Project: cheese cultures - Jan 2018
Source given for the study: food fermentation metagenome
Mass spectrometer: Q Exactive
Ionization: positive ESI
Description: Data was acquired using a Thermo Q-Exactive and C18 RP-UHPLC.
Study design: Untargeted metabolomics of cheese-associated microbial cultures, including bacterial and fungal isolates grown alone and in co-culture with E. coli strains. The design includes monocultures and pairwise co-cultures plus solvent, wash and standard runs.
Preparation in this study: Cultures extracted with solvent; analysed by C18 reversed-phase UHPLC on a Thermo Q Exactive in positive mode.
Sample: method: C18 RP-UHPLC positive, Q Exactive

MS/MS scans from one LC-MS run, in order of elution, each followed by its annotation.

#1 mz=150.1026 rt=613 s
dominant: 150.1023 [C8H12N3+ precursor]
intermediate: 68.0497 [C4H6N+ (C4H6N2 lost)] / 109.0760 [C6H9N2+ (C2H3N lost)] / 110.0838 / 133.0759 [C8H9N2+ (NH3 lost)]
minor: 69.0450 [C3H5N2+ (C5H7N lost)] / 83.0605 [C4H7N2+ (C4H5N lost)] / 110.0601 / 122.0964 / 134.0710 [C7H8N3+ (CH4 lost)]
Assignment: Composition C8H12N3+; not identified further.

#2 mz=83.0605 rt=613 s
dominant: 83.0605 [C4H7N2+ precursor]
intermediate: 56.0499 [C3H6N+ (HCN lost)]
minor: 55.0547 / 59.0495 / 67.0295 [C3H3N2+ (CH4 lost)]
Assignment: Likely formula C4H6N2 ([M+H]+, ion C4H7N2+).
Chance of each structure for C4H6N2 [M+H]+: 1-Methylimidazole, Cn1ccnc1, p=0.35; 4-methylimidazole, Cc1cnc[nH]1, p=0.14; Fomepizole, Cc1cn[nH]c1, p=0.06; 2-Methylimidazole, Cc1ncc[nH]1, p=0.06; something else, p=0.39

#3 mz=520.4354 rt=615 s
dominant: 177.0545 [C10H9O3+]
intermediate: 57.0703 [C4H9+] / 149.0597 [C9H9O2+]
minor: 71.0858 [C5H11+] / 85.1012 [C6H13+] / 135.0442 [C8H7O2+] / 178.0579 / 195.0648 [C10H11O4+] / 205.1228 [C13H17O2+] / 233.1173 [C14H17O3+]
Assignment: Likely formula C32H54O4 ([M+NH4]+, ion C32H58NO4+).

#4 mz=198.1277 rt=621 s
dominant: 91.0542 [C7H7+ (C7H9N lost)]
intermediate: 74.0966 / 115.9640 / 158.1539 / 198.1276 [C14H16N+ precursor]
minor: 92.0576 / 100.0756 / 133.9745 / 181.1010 [C14H13+ (NH3 lost)] / 181.1156
Assignment: Composition C14H16N+; not identified further.

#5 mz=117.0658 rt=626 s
dominant: 56.0500 [C3H6N+ (CH3NO2 lost)] / 85.0397 [C3H5N2O+ (CH4O lost)] / 117.0656 [C4H9N2O2+ precursor]
intermediate: 58.0655 [C3H8N+ (CHNO2 lost)] / 59.0733 / 74.0966 / 75.0553 [C2H7N2O+ (C2H2O lost)] / 76.0395 [C2H6NO2+ (C2H3N lost)]
minor: 72.0447 [C3H6NO+ (CH3NO lost)] / 91.9119
Assignment: Composition C4H9N2O2+; not identified further.

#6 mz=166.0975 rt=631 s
dominant: 124.0868 [C6H10N3+ (C2H2O lost)] / 166.0970 [C8H12N3O+ precursor]
intermediate: 83.0604 [C4H7N2+ (C4H5NO lost)] / 84.9457 / 102.9562 / 125.0820 / 125.9721 / 148.0866 [C8H10N3+ (H2O lost)]
minor: 116.9719 / 125.0709 [C6H9N2O+ (C2H3N lost)]
Assignment: Likely formula C8H11N3O ([M+H]+, ion C8H12N3O+).
Chance of each structure for C8H11N3O [M+H]+: N-(4,6-dimethylpyrimidin-2-yl)acetamide, CC(=O)Nc1nc(C)cc(C)n1, p=0.08; N-(2,6-dimethylpyrimidin-4-yl)acetamide, CC(=O)Nc1cc(C)nc(C)n1 (in silico), p=0.04; 1-(4,6-dimethyl-1,3,5-triazin-2-yl)propan-2-one, CC(=O)Cc1nc(C)nc(C)n1, p=0.04; something else, p=0.84

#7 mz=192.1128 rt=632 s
dominant: 150.1019 [C8H12N3+ (C2H2O lost)] / 192.1117 [C10H14N3O+ precursor]
intermediate: 109.0761 [C6H9N2+ (C4H5NO lost)] / 151.0864 [C8H11N2O+ (C2H3N lost)] / 151.0978 / 151.1232 / 175.0859 [C10H11N2O+ (NH3 lost)]
minor: 110.0599 [C6H8NO+ (C4H6N2 lost)] / 150.0661 [C7H8N3O+ (C3H6 lost)] / 152.0821 [C7H10N3O+ (C3H4 lost)]
Assignment: Composition C10H14N3O+; not identified further.

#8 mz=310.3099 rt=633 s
dominant: 310.3100 [C20H40NO+ precursor]
intermediate: 57.0703 [C4H9+] / 60.0447 [C2H6NO+] / 69.0700 [C5H9+] / 71.0857 [C5H11+] / 83.0855 [C6H11+] / 90.9765 / 97.1012 [C7H13+] / 175.0335 / 268.2986
Assignment: Composition C20H40NO+; not identified further.
Chance of each structure for C20H39NO [M+H]+: N-[(Z)-octadec-9-enyl]acetamide, CCCCCCCCC=CCCCCCCCCNC(C)=O, p=0.30; something else, p=0.70

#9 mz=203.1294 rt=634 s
dominant: 203.1290 [C11H15N4+ precursor]
intermediate: 162.1025 [C9H12N3+ (C2H3N lost)] / 186.1027 [C11H12N3+ (NH3 lost)]
minor: 111.9680 / 121.0759 [C7H9N2+ (C4H6N2 lost)] / 163.0856 / 163.0979 [C8H11N4+ (C3H4 lost)] / 163.1102 [C9H13N3+•] / 163.1229 [C10H15N2+ (CN2 lost)] / 187.0978 [C10H11N4+ (CH4 lost)]
Assignment: Composition C11H15N4+; not identified further.

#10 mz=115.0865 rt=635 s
dominant: 73.0762 [C3H9N2+ (C2H2O lost)]
intermediate: 56.0499 [C3H6N+ (C2H5NO lost)] / 59.0608 [C2H7N2+ (C3H4O lost)] / 70.0653 [C4H8N+ (CH3NO lost)] / 74.0602 [C3H8NO+ (C2H3N lost)] / 74.0967 / 91.0572 / 115.0866 [C5H11N2O+ precursor]
minor: 60.0448 [C2H6NO+ (C3H5N lost)] / 72.0811
Assignment: Likely formula C5H10N2O ([M+H]+, ion C5H11N2O+).
Chance of each structure for C5H10N2O [M+H]+: N-ethanimidoyl-N-methylacetamide, CC(=N)N(C)C(C)=O, p=0.07; N-(1-aminopropylidene)acetamide, CCC(N)=NC(C)=O, p=0.05; something else, p=0.88

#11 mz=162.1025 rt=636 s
dominant: 162.1025 [C9H12N3+ precursor]
intermediate: 122.0712 [C6H8N3+ (C3H4 lost)]
minor: 94.0649 [C6H8N+ (C3H4N2 lost)] / 121.0761 [C7H9N2+ (C2H3N lost)] / 122.0838 [C7H10N2+•] / 123.0792 [C6H9N3+•] / 135.0917 [C8H11N2+ (HCN lost)] / 136.0870 [C7H10N3+ (C2H2 lost)] / 140.0817 / 147.0788 [C8H9N3+•]
Assignment: Composition C9H12N3+; not identified further.

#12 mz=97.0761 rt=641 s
dominant: 97.0760 [C5H9N2+ precursor]
intermediate: 56.0500 [C3H6N+ (C2H3N lost)]
minor: 57.0452 [C2H5N2+ (C3H4 lost)] / 69.0451 [C3H5N2+ (C2H4 lost)] / 70.0654 [C4H8N+ (HCN lost)] / 81.0446 [C4H5N2+ (CH4 lost)]
Assignment: Composition C5H9N2+; not identified further.

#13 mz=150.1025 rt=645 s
dominant: 150.1024 [C8H12N3+ precursor]
intermediate: 109.0759 [C6H9N2+ (C2H3N lost)] / 110.0838 / 133.0758 [C8H9N2+ (NH3 lost)]
minor: 68.0497 [C4H6N+ (C4H6N2 lost)] / 69.0450 [C3H5N2+ (C5H7N lost)] / 110.0599 / 122.0962 / 123.0917 [C7H11N2+ (HCN lost)] / 134.0710 [C7H8N3+ (CH4 lost)]
Assignment: Composition C8H12N3+; not identified further.

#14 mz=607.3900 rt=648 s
dominant: 383.1390 / 439.2031 [C26H32O4P+ (C12H24 lost)] / 495.2643 [C30H40O4P+ (C8H16 lost)]
intermediate: 57.0702 [C4H9+] / 327.0790 [C18H16O4P+] / 496.2690 / 551.3292 [C34H48O4P+ (C4H8 lost)]
minor: 55.9357 / 84.9197 / 172.1381
Assignment: Likely formula C38H55O4P ([M+H]+, ion C38H56O4P+).
Chance of each structure for C38H55O4P [M+H]+: CC(C)(C)c1ccc(OP(=O)(Oc2ccc(C(C)(C)C)cc2C(C)(C)C)Oc2ccc(C(C)(C)C)cc2C(C)(C)C)cc1 (in silico), p=0.15; (2-tert-butylphenyl) bis(2,4-ditert-butylphenyl) phosphate, CC(C)(C)c1ccc(OP(=O)(Oc2ccccc2C(C)(C)C)Oc2ccc(C(C)(C)C)cc2C(C)(C)C)c(C(C)(C)C)c1, p=0.14; something else, p=0.71

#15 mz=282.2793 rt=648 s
dominant: 282.2784 [C18H36NO+ precursor]
intermediate: 60.0448 [C2H6NO+] / 69.0701 [C5H9+] / 83.0857 [C6H11+ (C12H25NO lost)] / 90.9766 / 97.1010 [C7H13+ (C11H23NO lost)] / 240.2682 [C16H34N+ (C2H2O lost)]
minor: 57.0702 [C4H9+] / 71.0856 [C5H11+] / 118.9715
Assignment: Composition C18H36NO+; not identified further.
Chance of each structure: CCCCCCC=CCCCCCCCCNC(C)=O as [M+H]+ (in silico), p=0.13; N-[(2S,3R)-3-hydroxyhexadecan-2-yl]acetamide, CCCCCCCCCCCCCC(O)C(C)NC(C)=O as [M+H-H2O]+, p=0.08; something else, p=0.79

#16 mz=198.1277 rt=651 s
dominant: 91.0541 [C7H7+ (C7H9N lost)]
intermediate: 74.0966 / 115.9640 / 158.1538 / 198.1275 [C14H16N+ precursor]
minor: 92.0577 / 100.0756 / 133.9748 / 181.1005 [C14H13+ (NH3 lost)] / 181.1156
Assignment: Composition C14H16N+; not identified further. Likely class: Benzene and substituted derivatives.

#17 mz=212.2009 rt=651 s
dominant: 170.1904 [C11H24N+ (C2H2O lost)] / 212.2013 [C13H26NO+ precursor]
intermediate: 60.0448 [C2H6NO+ (C11H20 lost)] / 83.0857 [C6H11+ (C7H15NO lost)] / 88.0757 [C4H10NO+ (C9H16 lost)] / 97.1011 [C7H13+ (C6H13NO lost)] / 119.9571 / 121.9567 / 153.1631 [C11H21+ (C2H5NO lost)] / 171.1488
Assignment: Composition C13H26NO+; not identified further.
Chance of each structure for C13H25NO [M+H]+: N-undec-10-enylacetamide, C=CCCCCCCCCCNC(C)=O, p=0.15; something else, p=0.85

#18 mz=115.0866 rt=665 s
dominant: 73.0763 [C3H9N2+ (C2H2O lost)]
intermediate: 56.0499 [C3H6N+ (C2H5NO lost)] / 59.0608 [C2H7N2+ (C3H4O lost)] / 74.0603 [C3H8NO+ (C2H3N lost)] / 74.0966 / 91.0574 / 115.0866 [C5H11N2O+ precursor]
minor: 60.0448 [C2H6NO+ (C3H5N lost)] / 70.0654 [C4H8N+ (CH3NO lost)] / 72.0811
Assignment: Likely formula C5H10N2O ([M+H]+, ion C5H11N2O+).
Chance of each structure for C5H10N2O [M+H]+: N-ethanimidoyl-N-methylacetamide, CC(=N)N(C)C(C)=O, p=0.07; N-(1-aminopropylidene)acetamide, CCC(N)=NC(C)=O, p=0.05; something else, p=0.88

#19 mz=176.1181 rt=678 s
dominant: 136.0867 [C7H10N3+ (C3H4 lost)] / 176.1180 [C10H14N3+ precursor]
intermediate: 88.0216 / 135.0917 [C8H11N2+ (C2H3N lost)] / 150.1025 [C8H12N3+ (C2H2 lost)]
minor: 95.0602 [C5H7N2+ (C5H7N lost)] / 137.0946 / 137.1066 [C8H13N2+ (C2HN lost)] / 154.0978 / 160.0872 [C9H10N3+ (CH4 lost)]
Assignment: Composition C10H14N3+; not identified further.
Chance of each structure for C10H13N3 [M+H]+: N,2,6-trimethyl-N-prop-2-ynylpyrimidin-4-amine, C#CCN(C)c1cc(C)nc(C)n1, p=0.10; something else, p=0.90

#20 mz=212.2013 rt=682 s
dominant: 170.1899 [C11H24N+ (C2H2O lost)] / 212.2013 [C13H26NO+ precursor]
intermediate: 60.0448 [C2H6NO+ (C11H20 lost)] / 83.0858 [C6H11+ (C7H15NO lost)] / 88.0756 [C4H10NO+ (C9H16 lost)] / 91.0544 [C7H7+ (C6H19NO lost)] / 97.1010 [C7H13+ (C6H13NO lost)] / 121.9568 / 126.0663 / 139.9676
Assignment: Composition C13H26NO+; not identified further.
Chance of each structure for C13H25NO [M+H]+: N-undec-10-enylacetamide, C=CCCCCCCCCCNC(C)=O, p=0.15; something else, p=0.85

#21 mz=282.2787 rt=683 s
dominant: 282.2783 [C18H36NO+ precursor]
intermediate: 57.0703 [C4H9+] / 60.0449 [C2H6NO+] / 69.0702 [C5H9+] / 71.9824 / 83.0855 [C6H11+ (C12H25NO lost)] / 90.9765 / 97.1011 [C7H13+ (C11H23NO lost)] / 118.9716 / 240.2686 [C16H34N+ (C2H2O lost)]
Assignment: Composition C18H36NO+; not identified further.
Chance of each structure: CCCCCCC=CCCCCCCCCNC(C)=O as [M+H]+ (in silico), p=0.13; N-[(2S,3R)-3-hydroxyhexadecan-2-yl]acetamide, CCCCCCCCCCCCCC(O)C(C)NC(C)=O as [M+H-H2O]+, p=0.08; something else, p=0.79

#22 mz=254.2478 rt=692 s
dominant: 118.9716 / 212.2371 [C14H30N+ (C2H2O lost)] / 254.2477 [C16H32NO+ precursor]
intermediate: 57.0704 [C4H9+ (C12H23NO lost)] / 60.0448 [C2H6NO+ (C14H26 lost)] / 69.0703 [C5H9+ (C11H23NO lost)] / 83.0858 [C6H11+ (C10H21NO lost)] / 97.1014 [C7H13+ (C9H19NO lost)] / 117.9874 / 213.0116
Assignment: Composition C16H32NO+; not identified further.
Chance of each structure: N-(3-hydroxytetradecan-2-yl)acetamide, CCCCCCCCCCCC(O)C(C)NC(C)=O as [M+H-H2O]+, p=0.24; N-[(Z)-tetradec-9-enyl]acetamide, CCCCC=CCCCCCCCCNC(C)=O as [M+H]+, p=0.15; something else, p=0.61

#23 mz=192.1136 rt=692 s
dominant: 192.1117 [C10H14N3O+ precursor]
intermediate: 109.0759 [C6H9N2+ (C4H5NO lost)] / 133.0757 [C8H9N2+ (C2H5NO lost)] / 149.0824 / 150.0664 [C7H8N3O+ (C3H6 lost)] / 150.1026 [C8H12N3+ (C2H2O lost)] / 151.0867 [C8H11N2O+ (C2H3N lost)] / 151.0981 / 151.1228 / 152.0819 [C7H10N3O+ (C3H4 lost)]
Assignment: Composition C10H14N3O+; not identified further.

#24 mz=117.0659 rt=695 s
dominant: 56.0499 [C3H6N+ (CH3NO2 lost)] / 74.0966 / 85.0397 [C3H5N2O+ (CH4O lost)] / 117.0657 [C4H9N2O2+ precursor]
intermediate: 58.0655 [C3H8N+ (CHNO2 lost)] / 59.0734 / 75.0556 [C2H7N2O+ (C2H2O lost)] / 76.0395 [C2H6NO2+ (C2H3N lost)]
minor: 75.1001
Assignment: Composition C4H9N2O2+; not identified further.

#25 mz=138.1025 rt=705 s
dominant: 138.1024 [C7H12N3+ precursor]
minor: 56.0499 [C3H6N+ (C4H6N2 lost)] / 57.0452 [C2H5N2+ (C5H7N lost)] / 80.0496 [C5H6N+ (C2H6N2 lost)] / 96.0807 [C6H10N+ (CH2N2 lost)] / 97.0760 [C5H9N2+ (C2H3N lost)] / 98.0601 / 98.0711 [C4H8N3+ (C3H4 lost)] / 98.0963 [C6H12N+ (CN2 lost)] / 121.0760 [C7H9N2+ (NH3 lost)]
Assignment: Composition C7H12N3+; not identified further.

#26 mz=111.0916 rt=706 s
dominant: 111.0915 [C6H11N2+ precursor]
intermediate: 70.0653 [C4H8N+ (C2H3N lost)]
minor: 69.0449 [C3H5N2+ (C3H6 lost)] / 71.0605 [C3H7N2+ (C3H4 lost)] / 83.0604 [C4H7N2+ (C2H4 lost)] / 93.0446 / 94.0649 [C6H8N+ (NH3 lost)] / 96.0680
Assignment: Composition C6H11N2+; not identified further.

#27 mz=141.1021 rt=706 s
dominant: 99.0916 [C5H11N2+ (C2H2O lost)] / 141.1021 [C7H13N2O+ precursor]
intermediate: 58.0655 [C3H8N+ (C4H5NO lost)] / 59.0608 [C2H7N2+ (C5H6O lost)] / 82.0652 [C5H8N+ (C2H5NO lost)] / 83.0492 [C5H7O+ (C2H6N2 lost)] / 100.0756 [C5H10NO+ (C2H3N lost)] / 118.9672
minor: 60.0448 [C2H6NO+ (C5H7N lost)] / 98.0712
Assignment: Composition C7H13N2O+; not identified further.

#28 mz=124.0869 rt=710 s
dominant: 124.0868 [C6H10N3+ precursor]
minor: 83.0604 [C4H7N2+ (C2H3N lost)] / 84.0444 / 84.0556 [C3H6N3+ (C3H4 lost)] / 107.0602 [C6H7N2+ (NH3 lost)]
Assignment: Composition C6H10N3+; not identified further.
